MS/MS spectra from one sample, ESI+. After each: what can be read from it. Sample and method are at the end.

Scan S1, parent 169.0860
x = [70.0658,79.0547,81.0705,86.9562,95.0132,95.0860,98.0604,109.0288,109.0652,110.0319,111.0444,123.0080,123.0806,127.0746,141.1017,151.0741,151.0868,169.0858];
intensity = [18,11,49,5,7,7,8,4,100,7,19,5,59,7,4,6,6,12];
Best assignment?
Best formula C9H12O3 as [M+H]+; not identified further. tR 7.8 min.
Annotated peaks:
  79.0547 C6H7+ loss of C3H6O3
  81.0705 C6H9+ loss of C3H4O3
  95.0132 C5H3O2+ loss of C4H10O
  95.0860 C7H11+ loss of C2H2O3
  109.0288 C6H5O2+ loss of C3H8O
  109.0652 C7H9O+ loss of C2H4O2
  111.0444 C6H7O2+ loss of C3H6O
  123.0806 C8H11O+ loss of CH2O2
  169.0858 C9H13O3+ (precursor)

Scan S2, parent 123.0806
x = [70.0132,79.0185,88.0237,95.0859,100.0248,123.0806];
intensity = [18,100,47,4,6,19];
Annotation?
Ion C8H11O+, likely [M+H]+ of C8H10O; structure open. tR 7.9 min.
Annotated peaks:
  79.0185 C5H3O+ loss of C3H8
  95.0859 C7H11+ loss of CO
  123.0806 C8H11O+ (precursor)

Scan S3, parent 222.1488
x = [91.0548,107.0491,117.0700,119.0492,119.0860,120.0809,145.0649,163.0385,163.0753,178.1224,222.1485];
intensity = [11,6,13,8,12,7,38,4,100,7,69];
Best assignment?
The ion is C13H20NO2+. tR 7.5 min.
Annotated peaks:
  91.0548 C7H7+
  107.0491 C7H7O+
  117.0700 C9H9+
  119.0492 C8H7O+
  119.0860 C9H11+
  120.0809 C8H10N+
  145.0649 C10H9O+ loss of C3H11NO
  163.0753 C10H11O2+ loss of C3H9N
  178.1224 C11H16NO+ loss of C2H4O
  222.1485 C13H20NO2+ (precursor)

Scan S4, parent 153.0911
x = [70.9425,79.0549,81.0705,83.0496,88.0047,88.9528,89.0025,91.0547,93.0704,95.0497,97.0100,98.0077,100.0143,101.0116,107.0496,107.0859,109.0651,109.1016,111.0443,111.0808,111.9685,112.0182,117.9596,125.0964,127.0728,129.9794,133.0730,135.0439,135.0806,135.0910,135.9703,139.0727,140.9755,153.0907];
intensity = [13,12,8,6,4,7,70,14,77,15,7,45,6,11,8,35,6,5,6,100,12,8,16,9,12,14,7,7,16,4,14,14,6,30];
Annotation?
The ion is C9H13O2+. tR 8.7 min.
Annotated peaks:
  79.0549 C6H7+ loss of C3H6O2
  81.0705 C6H9+ loss of C3H4O2
  83.0496 C5H7O+ loss of C4H6O
  91.0547 C7H7+ loss of C2H6O2
  93.0704 C7H9+ loss of C2H4O2
  95.0497 C6H7O+ loss of C3H6O
  107.0496 C7H7O+ loss of C2H6O
  107.0859 C8H11+ loss of CH2O2
  109.0651 C7H9O+ loss of C2H4O
  109.1016 C8H13+ loss of CO2
  111.0443 C6H7O2+ loss of C3H6
  111.0808 C7H11O+ loss of C2H2O
  125.0964 C8H13O+ loss of CO
  135.0806 C9H11O+ loss of H2O
  153.0907 C9H13O2+ (precursor)

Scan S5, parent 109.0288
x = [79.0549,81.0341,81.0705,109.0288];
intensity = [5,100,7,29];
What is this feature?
The ion is C6H5O2+. tR 8.1 min.
Annotated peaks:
  81.0341 C5H5O+ loss of CO
  109.0288 C6H5O2+ (precursor)
Candidates, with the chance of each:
  1,4-benzoquinone, O=C1C=CC(=O)C=C1 as [M+H]+, p=0.23
  1,2-Benzoquinone, O=C1C=CC=CC1=O as [M+H]+, p=0.15
  5-Hydroxymethyl-2-furancarboxaldehyde, O=Cc1ccc(CO)o1 as [M+H-H2O]+, p=0.14
  Pyrogallol, Oc1cccc(O)c1O as [M+H-H2O]+, p=0.04
  Hydroxyquinol, Oc1ccc(O)c(O)c1 as [M+H-H2O]+, p=0.03
  not listed, p=0.41

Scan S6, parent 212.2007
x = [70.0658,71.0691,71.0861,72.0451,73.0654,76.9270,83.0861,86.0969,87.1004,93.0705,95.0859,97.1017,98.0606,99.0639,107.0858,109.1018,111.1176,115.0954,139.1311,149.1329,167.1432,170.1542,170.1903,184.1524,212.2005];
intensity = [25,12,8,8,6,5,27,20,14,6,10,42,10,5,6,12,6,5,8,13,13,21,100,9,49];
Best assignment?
The ion is C13H26NO+. tR 6.6 min.
Annotated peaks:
  70.0658 C4H8N+
  71.0861 C5H11+
  72.0451 C3H6NO+
  73.0654 C4H9O+
  83.0861 C6H11+
  86.0969 C5H12N+
  93.0705 C7H9+
  95.0859 C7H11+
  97.1017 C7H13+
  98.0606 C5H8NO+
  107.0858 C8H11+
  109.1018 C8H13+
  111.1176 C8H15+
  149.1329 C11H17+ loss of C2H9NO
  167.1432 C11H19O+ loss of C2H7N
  170.1542 C10H20NO+ loss of C3H6
  170.1903 C11H24N+ loss of C2H2O
  212.2005 C13H26NO+ (precursor)

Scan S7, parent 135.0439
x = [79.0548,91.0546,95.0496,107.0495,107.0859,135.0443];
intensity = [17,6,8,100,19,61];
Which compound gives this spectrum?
The ion is C8H7O2+. tR 7.1 min.
Annotated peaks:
  79.0548 C6H7+ loss of C2O2
  91.0546 C7H7+ loss of CO2
  107.0495 C7H7O+ loss of CO
  135.0443 C8H7O2+ (precursor)

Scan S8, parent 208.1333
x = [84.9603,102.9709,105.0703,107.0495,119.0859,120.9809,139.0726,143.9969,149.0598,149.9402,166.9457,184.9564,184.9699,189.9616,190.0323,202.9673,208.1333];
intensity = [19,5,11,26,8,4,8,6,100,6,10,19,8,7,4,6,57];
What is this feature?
The ion is C12H18NO2+. tR 7.2 min.
Annotated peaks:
  105.0703 C8H9+
  107.0495 C7H7O+
  119.0859 C9H11+ loss of C3H7NO2
  149.0598 C9H9O2+ loss of C3H9N
  208.1333 C12H18NO2+ (precursor)
Candidates, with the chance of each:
  C[N+](C)(C)Cc1ccc(CC(=O)O)cc1 as [M]+ (in silico), p=0.10
  Phenylalanine betaine, C[N+](C)(C)C(Cc1ccccc1)C(=O)[O-] as [M]+, p=0.05
  not listed, p=0.85

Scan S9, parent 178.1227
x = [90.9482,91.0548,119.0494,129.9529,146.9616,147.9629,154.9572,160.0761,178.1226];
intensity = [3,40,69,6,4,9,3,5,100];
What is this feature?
The ion is C11H16NO+. tR 7.1 min.
Annotated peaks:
  91.0548 C7H7+ loss of C4H9NO
  119.0494 C8H7O+ loss of C3H9N
  178.1226 C11H16NO+ (precursor)
Candidates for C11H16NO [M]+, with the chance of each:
  trimethyl(phenacyl)azanium, C[N+](C)(C)CC(=O)c1ccccc1, p=0.51
  not listed, p=0.49

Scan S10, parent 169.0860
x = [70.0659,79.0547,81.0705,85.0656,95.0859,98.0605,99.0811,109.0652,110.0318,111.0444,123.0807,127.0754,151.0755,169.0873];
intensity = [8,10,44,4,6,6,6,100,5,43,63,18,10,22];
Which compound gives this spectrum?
Ion C9H13O3+, likely [M+H]+ of C9H12O3; structure open. tR 8.6 min.
Annotated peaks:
  79.0547 C6H7+ loss of C3H6O3
  81.0705 C6H9+ loss of C3H4O3
  85.0656 C5H9O+ loss of C4H4O2
  95.0859 C7H11+ loss of C2H2O3
  99.0811 C6H11O+ loss of C3H2O2
  109.0652 C7H9O+ loss of C2H4O2
  111.0444 C6H7O2+ loss of C3H6O
  123.0807 C8H11O+ loss of CH2O2
  127.0754 C7H11O2+ loss of C2H2O
  151.0755 C9H11O2+ loss of H2O
  169.0873 C9H13O3+ (precursor)
Candidates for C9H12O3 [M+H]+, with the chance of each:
  3-methyl-2-(3-oxobutyl)-2H-furan-5-one, CC(=O)CCC1OC(=O)C=C1C, p=0.30
  3,5-dimethyl-5-(2-oxopropyl)furan-2-one, CC(=O)CC1(C)C=C(C)C(=O)O1, p=0.10
  CC(=O)CCC1=C(C)COC1=O (in silico), p=0.05
  not listed, p=0.55

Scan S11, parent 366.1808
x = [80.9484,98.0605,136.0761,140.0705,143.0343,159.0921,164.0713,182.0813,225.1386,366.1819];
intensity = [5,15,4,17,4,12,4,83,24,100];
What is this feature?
Best formula C21H23N3O3 as [M+H]+; not identified further. tR 8.8 min.
Annotated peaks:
  98.0605 C5H8NO+
  136.0761 C8H10NO+
  140.0705 C7H10NO2+
  159.0921 C10H11N2+
  164.0713 C9H10NO2+
  182.0813 C9H12NO3+
  225.1386 C15H17N2+
  366.1819 C21H24N3O3+ (precursor)

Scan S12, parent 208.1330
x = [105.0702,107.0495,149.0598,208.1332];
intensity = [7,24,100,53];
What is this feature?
The ion is C12H18NO2+. tR 1.2 min.
Annotated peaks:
  105.0702 C8H9+
  107.0495 C7H7O+
  149.0598 C9H9O2+ loss of C3H9N
  208.1332 C12H18NO2+ (precursor)

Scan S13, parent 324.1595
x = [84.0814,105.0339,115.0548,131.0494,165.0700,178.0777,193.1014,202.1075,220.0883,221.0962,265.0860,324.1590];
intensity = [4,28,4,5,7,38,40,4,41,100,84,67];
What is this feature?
The ion is C20H22NO3+. tR 8.2 min.
Annotated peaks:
  84.0814 C5H10N+
  105.0339 C7H5O+
  115.0548 C9H7+
  131.0494 C9H7O+
  165.0700 C13H9+
  178.0777 C14H10+•
  193.1014 C15H13+
  220.0883 C16H12O+•
  221.0962 C16H13O+
  265.0860 C17H13O3+ loss of C3H9N
  324.1590 C20H22NO3+ (precursor)

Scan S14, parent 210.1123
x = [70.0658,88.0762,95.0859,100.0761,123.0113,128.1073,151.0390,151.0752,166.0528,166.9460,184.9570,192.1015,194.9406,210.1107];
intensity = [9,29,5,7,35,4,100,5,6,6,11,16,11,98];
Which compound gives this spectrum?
The ion is C11H16NO3+. tR 7.2 min.
Annotated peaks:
  70.0658 C4H8N+
  88.0762 C4H10NO+
  95.0859 C7H11+
  100.0761 C5H10NO+
  128.1073 C7H14NO+ loss of C4H2O2
  151.0390 C8H7O3+ loss of C3H9N
  151.0752 C9H11O2+ loss of C2H5NO
  192.1015 C11H14NO2+ loss of H2O
  210.1107 C11H16NO3+ (precursor)

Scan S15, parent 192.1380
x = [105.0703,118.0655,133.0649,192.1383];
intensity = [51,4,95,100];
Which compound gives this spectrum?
The ion is C12H18NO+. tR 1.3 min.
Annotated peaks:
  105.0703 C8H9+ loss of C4H9NO
  118.0655 C8H8N+ loss of C4H10O
  133.0649 C9H9O+ loss of C3H9N
  192.1383 C12H18NO+ (precursor)
Candidates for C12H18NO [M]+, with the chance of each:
  (4-acetylphenyl)methyl-trimethylazanium, CC(=O)c1ccc(C[N+](C)(C)C)cc1, p=0.27
  not listed, p=0.73

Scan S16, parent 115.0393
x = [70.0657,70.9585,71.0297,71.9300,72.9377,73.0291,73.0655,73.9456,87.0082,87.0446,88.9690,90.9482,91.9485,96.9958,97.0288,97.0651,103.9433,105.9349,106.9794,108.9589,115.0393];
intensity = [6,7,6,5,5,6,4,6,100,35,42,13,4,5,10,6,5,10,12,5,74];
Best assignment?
The ion is C5H7O3+. May be an in-source fragment. tR 2.4 min.
Annotated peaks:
  73.0291 C3H5O2+ loss of C2H2O
  87.0082 C3H3O3+ loss of C2H4
  87.0446 C4H7O2+ loss of CO
  97.0288 C5H5O2+ loss of H2O
  115.0393 C5H7O3+ (precursor)

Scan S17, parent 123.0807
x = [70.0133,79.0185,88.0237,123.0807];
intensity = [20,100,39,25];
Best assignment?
Ion C8H11O+, likely [M+H]+ of C8H10O; structure open. tR 8.7 min.
Annotated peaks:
  79.0185 C5H3O+ loss of C3H8
  123.0807 C8H11O+ (precursor)

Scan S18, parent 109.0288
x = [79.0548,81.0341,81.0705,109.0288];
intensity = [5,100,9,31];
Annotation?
The ion is C6H5O2+. tR 8.5 min.
Annotated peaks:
  81.0341 C5H5O+ loss of CO
  109.0288 C6H5O2+ (precursor)
Candidates, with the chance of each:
  1,4-benzoquinone, O=C1C=CC(=O)C=C1 as [M+H]+, p=0.23
  1,2-Benzoquinone, O=C1C=CC=CC1=O as [M+H]+, p=0.15
  5-Hydroxymethyl-2-furancarboxaldehyde, O=Cc1ccc(CO)o1 as [M+H-H2O]+, p=0.14
  Pyrogallol, Oc1cccc(O)c1O as [M+H-H2O]+, p=0.04
  Hydroxyquinol, Oc1ccc(O)c(O)c1 as [M+H-H2O]+, p=0.03
  not listed, p=0.41

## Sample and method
Run type: blank
Method: UHPLC Q Exactive Orbitrap
Project: Ocean Sediments
